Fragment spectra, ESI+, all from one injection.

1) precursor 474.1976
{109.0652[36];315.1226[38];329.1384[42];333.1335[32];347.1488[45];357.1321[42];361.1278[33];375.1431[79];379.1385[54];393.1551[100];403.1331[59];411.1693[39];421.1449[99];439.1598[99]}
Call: C21H32NO11+; most likely C21H28O11 as [M+NH4]+. No structure assigned. (p = 0.94). RT = 4.8 min.
Fragment ions: 109.0652: C7H9O+; 315.1226: C18H19O5+; 329.1384: C19H21O5+; 333.1335: C18H21O6+; 347.1488: C19H23O6+; 361.1278: C19H21O7+; 379.1385: C19H23O8+; 393.1551: C20H25O8+; 439.1598: C21H27O10+

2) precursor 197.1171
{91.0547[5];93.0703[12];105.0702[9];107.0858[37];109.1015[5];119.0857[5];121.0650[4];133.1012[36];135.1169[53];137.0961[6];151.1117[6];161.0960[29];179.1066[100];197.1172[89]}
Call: [M+H]+ of Loliolide (C11H16O3); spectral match. CC1(C)CC(O)CC2(C)OC(=O)C=C12. RT = 4.8 min.
Fragment ions: 91.0547: C7H7+; 93.0703: C7H9+; 105.0702: C8H9+; 107.0858: C8H11+; 109.1015: C8H13+; 119.0857: C9H11+; 121.0650: C8H9O+; 133.1012: C10H13+; 135.1169: C10H15+; 137.0961: C9H13O+; 151.1117: C10H15O+; 161.0960: C11H13O+; 179.1066: C11H15O2+; 197.1172: C11H17O3+ (precursor)

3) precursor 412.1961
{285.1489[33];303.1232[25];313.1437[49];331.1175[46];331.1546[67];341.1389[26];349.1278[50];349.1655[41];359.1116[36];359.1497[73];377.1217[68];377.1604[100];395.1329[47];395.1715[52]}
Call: C20H30NO8+; most likely C20H26O8 as [M+NH4]+. No structure assigned. (p = 0.95). RT = 4.9 min.
Fragment ions: 285.1489: C18H21O3+; 303.1232: C17H19O5+; 313.1437: C19H21O4+; 331.1175: C18H19O6+; 331.1546: C19H23O5+; 341.1389: C20H21O5+; 349.1278: C18H21O7+; 349.1655: C19H25O6+; 359.1497: C20H23O6+; 377.1604: C20H25O7+; 395.1715: C20H27O8+

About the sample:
Source given for the study: environmental samples
MS platform: Q Exactive
Study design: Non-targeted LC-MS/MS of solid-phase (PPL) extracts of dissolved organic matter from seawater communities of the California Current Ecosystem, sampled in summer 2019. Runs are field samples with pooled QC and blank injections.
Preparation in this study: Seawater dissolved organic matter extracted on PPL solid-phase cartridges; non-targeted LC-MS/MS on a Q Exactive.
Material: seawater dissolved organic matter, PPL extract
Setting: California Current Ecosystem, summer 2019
Extract: PPL solid-phase extraction
Project: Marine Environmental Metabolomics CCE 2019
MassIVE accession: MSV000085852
